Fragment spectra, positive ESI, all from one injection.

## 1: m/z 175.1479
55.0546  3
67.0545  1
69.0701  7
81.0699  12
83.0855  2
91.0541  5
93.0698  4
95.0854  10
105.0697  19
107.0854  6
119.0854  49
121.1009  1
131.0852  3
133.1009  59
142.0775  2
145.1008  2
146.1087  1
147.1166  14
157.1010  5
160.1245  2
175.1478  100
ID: Composition C13H19+; not identified further. Estimated probability 1.00. Retention time: 244 s.
Annotated peaks: m/z 175.1478 C13H19+ (precursor) | m/z 147.1166 C11H15+ | m/z 133.1009 C10H13+ | m/z 131.0852 C10H11+ | m/z 119.0854 C9H11+ | m/z 107.0854 C8H11+ | m/z 105.0697 C8H9+ | m/z 95.0854 C7H11+ | m/z 93.0698 C7H9+ | m/z 91.0541 C7H7+ | m/z 81.0699 C6H9+ | m/z 69.0701 C5H9+ | m/z 55.0546 C4H7+

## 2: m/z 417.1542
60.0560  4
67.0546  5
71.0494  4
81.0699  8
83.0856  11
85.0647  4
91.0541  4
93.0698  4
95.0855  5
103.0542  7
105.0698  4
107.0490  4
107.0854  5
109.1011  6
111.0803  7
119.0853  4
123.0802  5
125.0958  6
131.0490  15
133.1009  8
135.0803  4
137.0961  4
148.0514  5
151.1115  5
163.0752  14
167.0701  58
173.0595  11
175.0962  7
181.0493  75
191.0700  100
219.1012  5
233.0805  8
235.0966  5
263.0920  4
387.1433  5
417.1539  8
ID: Composition C22H25O8+; not identified further. Class: Furanoid lignans. Estimated probability 0.97. Retention time: 244 s.
Annotated peaks: m/z 417.1539 C22H25O8+ (precursor) | m/z 387.1433 C21H23O7+ | m/z 263.0920 C14H15O5+ | m/z 235.0966 C13H15O4+ | m/z 233.0805 C13H13O4+ | m/z 219.1012 C13H15O3+ | m/z 191.0700 C11H11O3+ | m/z 181.0493 C9H9O4+ | m/z 175.0962 C8H15O4+ | m/z 173.0595 C11H9O2+ | m/z 167.0701 C9H11O3+ | m/z 163.0752 C10H11O2+ | m/z 151.1115 C10H15O+ | m/z 133.1009 C10H13+ | m/z 131.0490 C9H7O+ | m/z 123.0802 C8H11O+ | m/z 111.0803 C7H11O+ | m/z 109.1011 C8H13+ | m/z 107.0854 C8H11+ | m/z 107.0490 C7H7O+ | m/z 105.0698 C8H9+ | m/z 103.0542 C8H7+ | m/z 95.0855 C7H11+ | m/z 93.0698 C7H9+ | m/z 91.0541 C7H7+ | m/z 83.0856 C6H11+ | m/z 81.0699 C6H9+ | m/z 71.0494 C4H7O+ | m/z 67.0546 C5H7+

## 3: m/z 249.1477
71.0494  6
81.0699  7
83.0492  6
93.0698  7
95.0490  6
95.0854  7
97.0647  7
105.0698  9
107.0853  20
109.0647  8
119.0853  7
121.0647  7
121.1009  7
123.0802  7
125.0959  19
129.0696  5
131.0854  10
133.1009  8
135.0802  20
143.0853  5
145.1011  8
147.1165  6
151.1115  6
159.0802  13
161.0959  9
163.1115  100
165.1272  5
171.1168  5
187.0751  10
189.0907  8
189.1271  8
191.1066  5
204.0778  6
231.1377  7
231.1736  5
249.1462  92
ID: Unknown. Retention time: 246 s.

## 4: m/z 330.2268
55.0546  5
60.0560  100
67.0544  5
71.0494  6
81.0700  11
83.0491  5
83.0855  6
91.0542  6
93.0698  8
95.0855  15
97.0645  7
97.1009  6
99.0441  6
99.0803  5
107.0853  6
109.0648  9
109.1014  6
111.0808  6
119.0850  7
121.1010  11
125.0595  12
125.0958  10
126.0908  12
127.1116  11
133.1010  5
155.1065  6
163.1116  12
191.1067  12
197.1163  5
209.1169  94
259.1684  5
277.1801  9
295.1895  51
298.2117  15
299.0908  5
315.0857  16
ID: Ion C17H32NO5+, likely [M+NH4]+ of C17H28O5; structure open. Estimated probability 0.91. Retention time: 243 s.
Annotated peaks: m/z 295.1895 C17H27O4+ | m/z 277.1801 C17H25O3+ | m/z 259.1684 C17H23O2+ | m/z 197.1163 C11H17O3+ | m/z 163.1116 C11H15O+ | m/z 155.1065 C9H15O2+ | m/z 133.1010 C10H13+ | m/z 127.1116 C8H15O+ | m/z 125.0595 C7H9O2+ | m/z 121.1010 C9H13+ | m/z 119.0850 C9H11+ | m/z 111.0808 C7H11O+ | m/z 109.1014 C8H13+ | m/z 109.0648 C7H9O+ | m/z 107.0853 C8H11+ | m/z 99.0803 C6H11O+ | m/z 99.0441 C5H7O2+ | m/z 97.1009 C7H13+ | m/z 97.0645 C6H9O+ | m/z 95.0855 C7H11+ | m/z 93.0698 C7H9+ | m/z 91.0542 C7H7+ | m/z 83.0855 C6H11+ | m/z 83.0491 C5H7O+ | m/z 81.0700 C6H9+ | m/z 71.0494 C4H7O+ | m/z 67.0544 C5H7+ | m/z 55.0546 C4H7+

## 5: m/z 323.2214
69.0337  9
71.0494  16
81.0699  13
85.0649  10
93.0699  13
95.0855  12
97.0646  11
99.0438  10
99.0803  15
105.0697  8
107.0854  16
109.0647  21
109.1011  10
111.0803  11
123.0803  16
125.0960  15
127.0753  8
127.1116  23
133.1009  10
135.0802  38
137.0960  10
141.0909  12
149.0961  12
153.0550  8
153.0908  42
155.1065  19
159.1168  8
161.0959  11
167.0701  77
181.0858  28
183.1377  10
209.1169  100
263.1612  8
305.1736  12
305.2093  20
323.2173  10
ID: Composition C19H31O4+; not identified further. Estimated probability 1.00. Retention time: 247 s.
Annotated peaks: m/z 209.1169 C12H17O3+ | m/z 183.1377 C11H19O2+ | m/z 181.0858 C10H13O3+ | m/z 167.0701 C9H11O3+ | m/z 161.0959 C11H13O+ | m/z 159.1168 C12H15+ | m/z 155.1065 C9H15O2+ | m/z 153.0908 C9H13O2+ | m/z 153.0550 C8H9O3+ | m/z 149.0961 C10H13O+ | m/z 141.0909 C8H13O2+ | m/z 137.0960 C9H13O+ | m/z 135.0802 C9H11O+ | m/z 133.1009 C10H13+ | m/z 127.1116 C8H15O+ | m/z 127.0753 C7H11O2+ | m/z 123.0803 C8H11O+ | m/z 111.0803 C7H11O+ | m/z 109.1011 C8H13+ | m/z 109.0647 C7H9O+ | m/z 107.0854 C8H11+ | m/z 105.0697 C8H9+ | m/z 99.0803 C6H11O+ | m/z 99.0438 C5H7O2+ | m/z 97.0646 C6H9O+ | m/z 95.0855 C7H11+ | m/z 93.0699 C7H9+ | m/z 85.0649 C5H9O+ | m/z 81.0699 C6H9+ | m/z 71.0494 C4H7O+ | m/z 69.0337 C4H5O+

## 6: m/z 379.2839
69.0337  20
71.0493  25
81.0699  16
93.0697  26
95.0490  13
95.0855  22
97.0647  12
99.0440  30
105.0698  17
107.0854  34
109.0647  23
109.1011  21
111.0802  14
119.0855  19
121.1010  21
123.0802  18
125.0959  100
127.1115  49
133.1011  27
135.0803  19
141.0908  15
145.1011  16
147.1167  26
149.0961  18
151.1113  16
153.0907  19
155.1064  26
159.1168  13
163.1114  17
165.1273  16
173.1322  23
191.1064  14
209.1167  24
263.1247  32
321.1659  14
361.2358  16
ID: C23H39O4+ fits the precursor and fragments; [M+H]+ of C23H38O4. Structure not assigned. Retention time: 245 s.
Annotated peaks: m/z 209.1167 C12H17O3+ | m/z 191.1064 C12H15O2+ | m/z 173.1322 C13H17+ | m/z 165.1273 C11H17O+ | m/z 163.1114 C11H15O+ | m/z 159.1168 C12H15+ | m/z 155.1064 C9H15O2+ | m/z 153.0907 C9H13O2+ | m/z 151.1113 C10H15O+ | m/z 149.0961 C10H13O+ | m/z 147.1167 C11H15+ | m/z 145.1011 C11H13+ | m/z 141.0908 C8H13O2+ | m/z 135.0803 C9H11O+ | m/z 133.1011 C10H13+ | m/z 127.1115 C8H15O+ | m/z 123.0802 C8H11O+ | m/z 121.1010 C9H13+ | m/z 119.0855 C9H11+ | m/z 111.0802 C7H11O+ | m/z 109.1011 C8H13+ | m/z 109.0647 C7H9O+ | m/z 107.0854 C8H11+ | m/z 105.0698 C8H9+ | m/z 99.0440 C5H7O2+ | m/z 97.0647 C6H9O+ | m/z 95.0855 C7H11+ | m/z 95.0490 C6H7O+ | m/z 93.0697 C7H9+ | m/z 81.0699 C6H9+ | m/z 71.0493 C4H7O+ | m/z 69.0337 C4H5O+

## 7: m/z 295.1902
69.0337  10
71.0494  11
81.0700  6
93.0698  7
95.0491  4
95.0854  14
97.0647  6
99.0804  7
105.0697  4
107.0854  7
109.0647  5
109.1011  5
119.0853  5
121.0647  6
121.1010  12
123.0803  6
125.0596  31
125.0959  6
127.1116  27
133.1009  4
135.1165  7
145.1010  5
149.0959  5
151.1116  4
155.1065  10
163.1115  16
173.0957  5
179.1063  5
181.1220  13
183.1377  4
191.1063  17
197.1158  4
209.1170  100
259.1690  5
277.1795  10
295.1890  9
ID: Composition C17H27O4+; not identified further. Estimated probability 1.00. Retention time: 246 s.
Annotated peaks: m/z 295.1890 C17H27O4+ (precursor) | m/z 277.1795 C17H25O3+ | m/z 259.1690 C17H23O2+ | m/z 209.1170 C12H17O3+ | m/z 191.1063 C12H15O2+ | m/z 183.1377 C11H19O2+ | m/z 181.1220 C11H17O2+ | m/z 179.1063 C11H15O2+ | m/z 163.1115 C11H15O+ | m/z 155.1065 C9H15O2+ | m/z 151.1116 C10H15O+ | m/z 149.0959 C10H13O+ | m/z 145.1010 C11H13+ | m/z 135.1165 C10H15+ | m/z 133.1009 C10H13+ | m/z 127.1116 C8H15O+ | m/z 125.0596 C7H9O2+ | m/z 123.0803 C8H11O+ | m/z 121.1010 C9H13+ | m/z 121.0647 C8H9O+ | m/z 119.0853 C9H11+ | m/z 109.1011 C8H13+ | m/z 109.0647 C7H9O+ | m/z 107.0854 C8H11+ | m/z 99.0804 C6H11O+ | m/z 97.0647 C6H9O+ | m/z 95.0854 C7H11+ | m/z 93.0698 C7H9+ | m/z 81.0700 C6H9+ | m/z 71.0494 C4H7O+ | m/z 69.0337 C4H5O+

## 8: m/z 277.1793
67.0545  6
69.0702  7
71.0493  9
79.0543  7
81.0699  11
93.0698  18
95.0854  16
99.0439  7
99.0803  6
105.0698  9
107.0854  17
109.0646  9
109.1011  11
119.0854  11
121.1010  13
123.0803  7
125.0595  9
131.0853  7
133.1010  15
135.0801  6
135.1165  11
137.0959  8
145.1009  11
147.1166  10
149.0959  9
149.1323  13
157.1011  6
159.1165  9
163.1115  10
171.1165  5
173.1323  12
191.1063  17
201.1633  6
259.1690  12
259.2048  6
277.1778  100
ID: Unassigned. Retention time: 247 s.

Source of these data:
Source given for the study: environmental samples
MS platform: Q Exactive
Method: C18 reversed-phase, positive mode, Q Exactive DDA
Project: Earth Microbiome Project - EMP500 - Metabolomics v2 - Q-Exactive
